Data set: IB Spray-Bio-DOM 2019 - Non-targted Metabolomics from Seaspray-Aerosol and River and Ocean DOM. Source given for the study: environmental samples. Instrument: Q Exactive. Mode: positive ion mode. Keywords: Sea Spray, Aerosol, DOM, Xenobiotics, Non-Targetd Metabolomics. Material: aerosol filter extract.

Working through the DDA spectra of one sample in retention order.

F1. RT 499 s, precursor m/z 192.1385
strong (>30%): 105.0337 [C7H5O+ (loss of C5H13N)] 192.1384 [precursor]
medium (5-30%): 79.0545 [C6H7+] 119.0493 [C8H7O+ (loss of C4H11N)] 122.0602 [C7H8NO+ (loss of C5H10)]
weak (<5%): 146.1050 158.0795 174.1014 175.0829
Assignment: Ion C12H18NO+, likely [M+H]+ of C12H17NO; structure open. Likely class: Benzene and substituted derivatives.
Ranked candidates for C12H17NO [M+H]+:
15% N-pentylbenzamide, CCCCCNC(=O)c1ccccc1
85% other

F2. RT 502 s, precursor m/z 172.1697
strong (>30%): 172.1697 [precursor]
medium (5-30%): 116.1071 [C6H14NO+ (loss of C4H8)] 130.1592 [C8H20N+ (loss of C2H2O)]
weak (<5%): 109.1013 [C8H13+ (loss of C2H9NO)]
Assignment: Ion C10H22NO+, likely [M+H]+ of C10H21NO; structure open. Likely class: Carboxylic acids and derivatives.
Ranked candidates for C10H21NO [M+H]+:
17% N,N-Dibutylacetamide, CCCCN(CCCC)C(C)=O
83% other

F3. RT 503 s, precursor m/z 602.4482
strong (>30%): 103.0755 [C5H11O2+] 117.0912 [C6H13O2+] 161.1175 [C8H17O3+] 279.0938
medium (5-30%): 87.0443 [C4H7O2+] 99.0805 [C6H11O+] 101.0598 [C5H9O2+] 101.0963 [C6H13O+] 115.0755 [C6H11O2+] 175.1332 [C9H19O3+] 219.1594 [C11H23O4+] 233.1749 [C12H25O4+] 277.2010 [C14H29O5+]
Assignment: Ion C29H64NO11+, likely [M+NH4]+ of C29H60O11; structure open.

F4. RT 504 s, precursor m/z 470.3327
strong (>30%): 87.0443 [C4H7O2+]
medium (5-30%): 117.0911 [C6H13O2+] 175.1332 [C9H19O3+]
weak (<5%): 203.1279
Assignment: Ion C22H48NO9+, likely [M+NH4]+ of C22H44O9; structure open.

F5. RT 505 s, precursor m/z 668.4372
strong (>30%): 668.4383 [precursor]
medium (5-30%): 88.0395 [C3H6NO2+] 93.0701 [C7H9+] 107.0857 [C8H11+] 111.0808 [C7H11O+] 121.1014 155.1068 [C9H15O2+] 175.1483 [C13H19+] 280.1913 [C16H26NO3+] 298.2017 [C16H28NO4+] 650.4279 [C36H60NO9+ (loss of H2O)]
weak (<5%): 81.0702 [C6H9+] 85.0650 [C5H9O+] 95.0855 [C7H11+] 119.0857 [C9H11+] 133.1015 [C10H13+] 135.1168 [C10H15+] 632.4189
Assignment: The ion is C36H62NO10+.

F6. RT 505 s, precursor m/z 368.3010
strong (>30%): 101.0963 [C6H13O+] 117.0912 [C6H13O2+] 159.1383 [C9H19O2+] 351.2747 [C18H39O6+ (loss of NH3)]
medium (5-30%): 83.0858 [C6H11+] 123.0419 131.1067 [C7H15O2+] 175.1332 [C9H19O3+] 217.1801 233.1752 309.2278 [C15H33O6+ (loss of C3H9N)]
weak (<5%): 81.0702 [C6H9+] 87.0444 [C4H7O2+] 93.0700 99.0805 [C6H11O+] 101.0601 107.0858 193.1432
Assignment: Ion C18H42NO6+, likely [M+NH4]+ of C18H38O6; structure open. Likely class: Organooxygen compounds.
Ranked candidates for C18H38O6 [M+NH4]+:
8% CCCOCCCOCCCOCCCOCCCOCCCO
4% CCCOCC(C)OCC(C)OCC(C)OCC(C)OCC(C)O
3% CC(O)COC(C)COC(C)COC(C)COC(C)COC(C)C (in silico)
85% other

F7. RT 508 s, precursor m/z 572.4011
strong (>30%): 131.0705 [C6H11O3+]
medium (5-30%): 103.0755 [C5H11O2+] 117.0911 [C6H13O2+] 189.1124 [C9H17O4+]
weak (<5%): 101.0599 115.0755 175.1332 [C9H19O3+]
Assignment: Ion C27H58NO11+, likely [M+NH4]+ of C27H54O11; structure open. Likely class: Organooxygen compounds.
Ranked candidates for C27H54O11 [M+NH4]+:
21% CC(O)COC(C)COC(C)COC(C)COC(C)COC(C)COC(C)COC(C)COC(C)C(=O)O (in silico)
6% CC(O)COC(C)COC(C)COC(C)C(=O)OC(C)COC(C)COC(C)COC(C)COC(C)CO
4% CC(O)COC(C)COC(C)COC(C)COC(C)COC(C)COC(C)COC(C)COCCC(=O)O
69% other

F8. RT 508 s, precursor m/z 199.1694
strong (>30%): 81.0701 [C6H9+] 93.0700 [C7H9+] 95.0856 [C7H11+] 107.0856 [C8H11+ (loss of C4H12O2)] 121.1013 123.1169 [C9H15+ (loss of C3H8O2)] 163.1483 [C12H19+ (loss of 2 H2O)]
medium (5-30%): 79.0545 [C6H7+] 83.0857 [C6H11+] 85.0649 [C5H9O+] 97.1012 [C7H13+] 99.0805 [C6H11O+] 109.1013 [C8H13+ (loss of C4H10O2)] 125.0962 [C8H13O+ (loss of C4H10O)] 135.1169 [C10H15+ (loss of C2H8O2)] 139.1118 [C9H15O+ (loss of C3H8O)] 181.1586 [C12H21O+ (loss of H2O)] 199.1694 [precursor]
Assignment: The ion is C12H23O2+.

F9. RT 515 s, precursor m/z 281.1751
strong (>30%): 93.0700 [C7H9+] 221.1539 [C14H21O2+ (loss of C2H4O2)] 223.1331 [C13H19O3+ (loss of C3H6O)] 263.1645 [C16H23O3+ (loss of H2O)] 281.1739 [precursor]
medium (5-30%): 99.0441 [C5H7O2+] 107.0856 [C8H11+] 109.1013 [C8H13+] 111.0805 [C7H11O+] 113.0598 [C6H9O2+] 151.1119 [C10H15O+] 163.1119 [C11H15O+] 165.1276 [C11H17O+] 169.1225 [C10H17O2+] 191.1068 [C12H15O2+ (loss of C4H10O2)] 203.1433 [C14H19O+ (loss of C2H6O3)] 205.1226 [C13H17O2+ (loss of C3H8O2)] 207.1014 [C12H15O3+ (loss of C4H10O)]
Assignment: Ion C16H25O4+, likely [M+H]+ of C16H24O4; structure open.

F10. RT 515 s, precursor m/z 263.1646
strong (>30%): 263.1631 [precursor]
medium (5-30%): 95.0856 [C7H11+] 99.0442 [C5H7O2+] 107.0856 [C8H11+] 109.1013 [C8H13+] 145.1013 [C11H13+] 147.1170 [C11H15+] 153.0911 [C9H13O2+] 163.1119 [C11H15O+] 165.0912 [C10H13O2+ (loss of C6H10O)] 165.1276 [C11H17O+ (loss of C5H6O2)] 191.1068 [C12H15O2+ (loss of C4H8O)] 203.1068 [C13H15O2+ (loss of C3H8O)] 203.1431 [C14H19O+ (loss of C2H4O2)] 205.1225 [C13H17O2+ (loss of C3H6O)] 207.1012 [C12H15O3+ (loss of C4H8)] 221.1537 [C14H21O2+ (loss of C2H2O)] 245.1535 [C16H21O2+ (loss of H2O)]
Assignment: The ion is C16H23O3+. Co-elutes with F9, which gives this ion as a fragment: possibly formed in the source.

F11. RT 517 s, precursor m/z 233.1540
strong (>30%): 159.1171 [C12H15+ (loss of C3H6O2)] 173.1327 [C13H17+ (loss of C2H4O2)] 215.1073 215.1432 [C15H19O+ (loss of H2O)] 233.1539 [precursor]
medium (5-30%): 95.0857 [C7H11+] 105.0701 [C8H9+] 119.0857 [C9H11+] 131.0857 [C10H11+] 133.1013 [C10H13+] 145.1014 [C11H13+ (loss of C4H8O2)] 157.1015 [C12H13+ (loss of C3H8O2)] 159.0809 [C11H11O+ (loss of C4H10O)] 173.0964 [C12H13O+ (loss of C3H8O)] 187.1122 [C13H15O+ (loss of C2H6O)] 187.1481 [C14H19+ (loss of CH2O2)] 191.1432 [C13H19O+ (loss of C2H2O)] 205.1217 [C13H17O2+ (loss of C2H4)]
Assignment: The ion is C15H21O2+.

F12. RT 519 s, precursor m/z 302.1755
strong (>30%): 84.0446 [C4H6NO+] 302.1752 [precursor]
medium (5-30%): 107.0857 [C8H11+] 110.0728 117.0548 [C5H9O3+] 123.1170 [C9H15+] 219.1384 [C14H19O2+ (loss of C4H5NO)] 267.1959
weak (<5%): 81.0702 [C6H9+] 93.0700 95.0857 109.1013 [C8H13+] 121.1014 175.0970 203.1797 249.1854
Assignment: The ion is C18H24NO3+.

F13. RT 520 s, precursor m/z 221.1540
strong (>30%): 119.0857 [C9H11+] 133.1013 [C10H13+ (loss of C4H8O2)] 161.1327 [C12H17+ (loss of C2H4O2)] 175.1483 [C13H19+ (loss of CH2O2)] 203.1068 203.1433 [C14H19O+ (loss of H2O)] 221.1533 [precursor]
medium (5-30%): 81.0701 [C6H9+] 93.0700 [C7H9+] 95.0857 [C7H11+] 105.0700 [C8H9+] 107.0857 [C8H11+] 121.1013 123.0806 [C8H11O+ (loss of C6H10O)] 147.0806 [C10H11O+ (loss of C4H10O)] 147.1170 [C11H15+ (loss of C3H6O2)] 161.0963 [C11H13O+ (loss of C3H8O)] 175.1123 [C12H15O+ (loss of C2H6O)]
Assignment: The ion is C14H21O2+.

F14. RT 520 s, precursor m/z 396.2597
strong (>30%): 173.0809 [C8H13O4+]
medium (5-30%): 89.0598 [C4H9O2+] 99.0441 [C5H7O2+] 101.0597 [C5H9O2+] 129.0546 [C6H9O3+] 145.1223 [C8H17O2+]
Assignment: Ion C18H38NO8+, likely [M+NH4]+ of C18H34O8; structure open.
Ranked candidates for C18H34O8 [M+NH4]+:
19% CCCCOCCOCCOCCOCCOC(=O)CCCC(=O)OC (in silico)
81% other

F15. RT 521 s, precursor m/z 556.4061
strong (>30%): 115.0755 [C6H11O2+] 117.0911 [C6H13O2+] 175.1331 [C9H19O3+]
medium (5-30%): 87.0442 [C4H7O2+] 97.0649 [C6H9O+] 173.1175 [C9H17O3+] 233.1749 [C12H25O4+]
weak (<5%): 99.0806 [C6H11O+] 101.0962 231.1588
Assignment: Ion C27H58NO10+, likely [M+NH4]+ of C27H54O10; structure open.

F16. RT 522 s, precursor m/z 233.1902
strong (>30%): 81.0701 [C6H9+] 95.0856 [C7H11+] 105.0700 [C8H9+] 119.0855 [C9H11+] 131.0856 [C10H11+] 133.1012 [C10H13+] 145.1013 [C11H13+ (loss of C5H12O)] 159.0805 159.1170 [C12H15+ (loss of C4H10O)] 173.0962 173.1325 [C13H17+ (loss of C3H8O)] 175.1117 [C12H15O+ (loss of C4H10)] 187.1120 187.1482 [C14H19+ (loss of C2H6O)] 191.1431 [C13H19O+ (loss of C3H6)] 215.1072 215.1430 233.1905 [precursor]
Assignment: The ion is C16H25O+.

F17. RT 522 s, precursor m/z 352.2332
strong (>30%): 101.0597 [C5H9O2+] 129.0546 [C6H9O3+] 173.0809 [C8H13O4+]
medium (5-30%): 99.0441 [C5H7O2+] 101.0961 [C6H13O+] 189.1485 [C10H21O3+]
weak (<5%): 89.0598
Assignment: Ion C16H34NO7+, likely [M+NH4]+ of C16H30O7; structure open.
Ranked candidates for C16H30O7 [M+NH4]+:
18% CCCCOCCOCCOCCOC(=O)CCCC(=O)OC (in silico)
82% other

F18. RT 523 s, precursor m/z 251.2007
strong (>30%): 137.0961 [C9H13O+] 155.1066 [C9H15O2+ (loss of C7H12)] 233.1901 [C16H25O+ (loss of H2O)] 251.2006 [precursor]
medium (5-30%): 95.0855 [C7H11+] 109.1012 [C8H13+] 113.0961 [C7H13O+] 119.0855 [C9H11+] 121.1012 133.1012 [C10H13+] 135.1168 [C10H15+] 173.1325 [C13H17+ (loss of C3H10O2)] 175.1482 [C13H19+ (loss of C3H8O2)] 189.1638 [C14H21+ (loss of C2H6O2)] 191.1431 [C13H19O+ (loss of C3H8O)] 191.1793 [C14H23+ (loss of C2H4O2)] 215.1795 [C16H23+ (loss of 2 H2O)] 233.1552
Assignment: The ion is C16H27O2+.

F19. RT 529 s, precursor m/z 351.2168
strong (>30%): 107.0856 [C8H11+] 167.1068 [C10H15O2+] 243.2111 [C18H27+] 287.2009 [C19H27O2+ (loss of CH2O2 + H2O)] 333.2064 [C20H29O4+ (loss of H2O)] 351.2141 [precursor]
medium (5-30%): 81.0701 [C6H9+] 93.0700 [C7H9+] 95.0856 [C7H11+] 105.0699 [C8H9+] 109.1013 [C8H13+] 121.1013 139.1119 [C9H15O+] 149.0962 [C10H13O+] 159.1173 [C12H15+] 241.1953 [C18H25+] 289.2162 [C19H29O2+ (loss of CH2O3)] 305.2114 [C19H29O3+ (loss of CH2O2)]
Assignment: The ion is C20H31O5+.

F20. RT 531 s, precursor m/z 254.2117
strong (>30%): 81.0701 [C6H9+] 95.0492 [C6H7O+] 95.0856 [C7H11+] 96.0525 109.1012 [C8H13+] 127.0755 [C7H11O2+] 128.0788 208.2061 [C14H26N+ (loss of CH2O2)] 254.2128 [precursor]
medium (5-30%): 83.0857 [C6H11+] 93.0701 [C7H9+] 107.0856 [C8H11+] 121.1012 135.1169 [C10H15+] 152.1435 [C10H18N+] 178.1342 191.1796 [C14H23+ (loss of CH5NO2)] 236.1722
Assignment: The ion is C15H28NO2+.

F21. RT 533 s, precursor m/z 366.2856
strong (>30%): 101.0962 [C6H13O+] 115.0754 [C6H11O2+] 117.0911 [C6H13O2+] 159.1381 [C9H19O2+] 173.0812 [C8H13O4+] 229.1437
medium (5-30%): 81.0701 [C6H9+] 83.0858 [C6H11+] 89.0598 [C4H9O2+] 95.0857 [C7H11+] 97.0649 [C6H9O+] 99.0441 [C5H7O2+] 101.0597 [C5H9O2+] 107.0856 [C8H11+] 125.0961 [C8H13O+] 163.1332 [C8H19O3+] 331.1900 366.2846 [precursor]
Assignment: Ion C18H40NO6+, likely [M+NH4]+ of C18H36O6; structure open.

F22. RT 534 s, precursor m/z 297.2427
strong (>30%): 81.0701 [C6H9+] 93.0700 [C7H9+] 95.0856 [C7H11+] 107.0856 [C8H11+] 109.1013 [C8H13+] 113.0962 [C7H13O+] 121.1013 123.1169 [C9H15+] 127.1118 [C8H15O+] 133.1012 [C10H13+] 135.1169 [C10H15+] 279.1375 279.2316 [C18H31O2+ (loss of H2O)]
medium (5-30%): 85.1013 [C6H13+] 119.0857 [C9H11+] 139.1118 [C9H15O+] 261.2210 [C18H29O+ (loss of 2 H2O)] 264.1145
Assignment: The ion is C18H33O3+.

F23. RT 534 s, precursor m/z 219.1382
strong (>30%): 219.1371 [precursor]
medium (5-30%): 105.0700 [C8H9+] 107.0856 [C8H11+] 119.0856 [C9H11+] 131.0856 [C10H11+ (loss of C4H8O2)] 133.1013 [C10H13+ (loss of C4H6O2)] 145.1013 [C11H13+ (loss of C3H6O2)] 159.0807 [C11H11O+ (loss of C3H8O)] 159.1170 [C12H15+ (loss of C2H4O2)] 161.1326 [C12H17+ (loss of C2H2O2)] 163.0755 [C10H11O2+ (loss of C4H8)] 173.0964 [C12H13O+ (loss of C2H6O)] 173.1327 [C13H17+ (loss of CH2O2)] 177.0913 [C11H13O2+ (loss of C3H6)] 177.1276 [C12H17O+ (loss of C2H2O)] 201.0910 201.1276 [C14H17O+ (loss of H2O)] 201.1638
Assignment: The ion is C14H19O2+.

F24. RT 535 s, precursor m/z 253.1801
strong (>30%): 81.0701 [C6H9+] 95.0856 [C7H11+] 107.0856 [C8H11+] 109.1013 [C8H13+] 119.0856 [C9H11+] 121.1012 127.0754 [C7H11O2+] 133.1012 [C10H13+] 135.0805 [C9H11O+] 159.1169 [C12H15+ (loss of C3H10O3)] 175.1483 [C13H19+ (loss of C2H6O3)] 177.0548 177.1275 [C12H17O+ (loss of C3H8O2)] 189.1639 [C14H21+ (loss of CH2O2 + H2O)] 193.1589 [C13H21O+ (loss of C2H4O2)] 217.1590 [C15H21O+ (loss of 2 H2O)] 235.1694 [C15H23O2+ (loss of H2O)] 253.1811 [precursor]
Assignment: Ion C15H25O3+, likely [M+H]+ of C15H24O3; structure open.
Ranked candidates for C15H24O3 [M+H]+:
8% 7-methylidene-10-oxo-4-propan-2-ylundec-5-enoic acid, C=C(C=CC(CCC(=O)O)C(C)C)CCC(C)=O
3% tricinonoic acid, C=C(C=CC(CCC(C)=O)C(C)C)CCC(=O)O
89% other

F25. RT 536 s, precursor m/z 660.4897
strong (>30%): 103.0755 [C5H11O2+] 117.0911 [C6H13O2+] 161.1175 [C8H17O3+] 175.1331 [C9H19O3+]
medium (5-30%): 87.0443 [C4H7O2+] 97.0651 [C6H9O+] 99.0806 [C6H11O+] 101.0600 [C5H9O2+] 101.0963 [C6H13O+] 115.0755 [C6H11O2+] 219.1595 [C11H23O4+] 233.1750 [C12H25O4+] 277.2018 [C14H29O5+]
weak (<5%): 87.0808 107.0858 159.1020 173.1176 274.2748 [C16H36NO2+]
Assignment: Ion C32H70NO12+, likely [M+NH4]+ of C32H66O12; structure open.
Ranked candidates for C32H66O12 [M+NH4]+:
8% CC(O)COC(C)COC(C)COC(C)COC(C)COC(C)COC(C)COC(C)COC(C)COC(C)COCCO (in silico)
6% CC(CO)OCC(C)OCC(C)OCC(C)OCC(C)OCC(C)OCC(C)OCC(C)OCC(C)OCC(C)OCCO (in silico)
4% CCOCC(O)COC(C)COC(C)COC(C)COC(C)COC(C)COC(C)COC(C)COC(C)COC(C)CO
82% other

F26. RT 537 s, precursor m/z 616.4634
strong (>30%): 117.0911 [C6H13O2+] 175.1331 [C9H19O3+]
medium (5-30%): 87.0442 [C4H7O2+] 115.0755 [C6H11O2+] 233.1751 [C12H25O4+]
weak (<5%): 99.0805 [C6H11O+] 101.0962 [C6H13O+]
Assignment: PPG (10), CC(O)COC(C)COC(C)COC(C)COC(C)COC(C)COC(C)COC(C)COC(C)COC(C)CO or a close isomer (C30H62O11, [M+NH4]+). Likely class: Organooxygen compounds.
Ranked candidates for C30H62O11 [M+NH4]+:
48% PPG (10), CC(O)COC(C)COC(C)COC(C)COC(C)COC(C)COC(C)COC(C)COC(C)COC(C)CO
10% CC(O)COC(C)COC(C)COC(C)COC(C)COCC(C)OCC(C)OCC(C)OCC(C)OCC(C)O
42% other

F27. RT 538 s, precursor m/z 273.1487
strong (>30%): 145.0649 [C10H9O+] 273.1487 [precursor]
medium (5-30%): 81.0701 [C6H9+] 145.1011 [C11H13+] 157.0649 [C11H9O+] 171.0805 [C12H11O+] 227.1433 [C16H19O+ (loss of CH2O2)] 255.1384 [C17H19O2+ (loss of H2O)]
weak (<5%): 95.0856 [C7H11+] 105.0700 [C8H9+] 109.1013 [C8H13+] 117.0700 131.0856 [C10H11+] 157.1012 171.1167 209.1329 [C16H17+ (loss of CH2O2 + H2O)] 213.0913 [C14H13O2+ (loss of C3H8O)] 227.1783
Assignment: Ion C17H21O3+, likely [M+H]+ of C17H20O3; structure open. Likely class: Prenol lipids.
Ranked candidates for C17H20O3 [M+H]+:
53% CC1(C(=O)O)CCCC2(C)c3ccccc3C(=O)CC12
7% CC1(C(=O)O)CCCC2(C)c3ccccc3CC(=O)C12
40% other

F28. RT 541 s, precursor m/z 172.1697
strong (>30%): 172.1696 [precursor]
medium (5-30%): 88.0758 [C4H10NO+ (loss of C6H12)] 102.0914 [C5H12NO+ (loss of C5H10)]
weak (<5%): 81.0701 85.1013 [C6H13+ (loss of C4H9NO)] 95.0855 100.0757 [C5H10NO+ (loss of C5H12)] 109.1012 [C8H13+ (loss of C2H9NO)] 116.1070 [C6H14NO+ (loss of C4H8)] 130.1225 157.0649
Assignment: Ion C10H22NO+, likely [M+H]+ of C10H21NO; structure open.
Ranked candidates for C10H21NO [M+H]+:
12% Decanamide, CCCCCCCCCC(N)=O
7% N,N-Dimethyloctanamide, CCCCCCCC(=O)N(C)C
81% other

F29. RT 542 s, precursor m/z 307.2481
strong (>30%): 81.0701 [C6H9+] 95.0856 [C7H11+] 105.0701 [C8H9+] 107.0856 [C8H11+] 109.1013 [C8H13+] 111.0055 115.1119 [C7H15O+] 117.0912 [C6H13O2+] 119.0856 [C9H11+] 121.1012 133.1014 [C10H13+] 173.1538 [C10H21O2+] 191.1055 289.1801
medium (5-30%): 93.0701 [C7H9+] 97.0650 [C6H9O+] 271.1703 289.2164
Assignment: Ion C16H35O5+, likely [M+H]+ of C16H34O5; structure open. Likely class: Organooxygen compounds.
Ranked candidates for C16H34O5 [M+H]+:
9% CCCCOCC(C)OCC(C)OCC(C)OCC(C)O
3% 2-[2-[2-(2-butoxypropoxy)propoxy]propoxy]propan-1-ol, CCCCOC(C)COC(C)COC(C)COC(C)CO
88% other
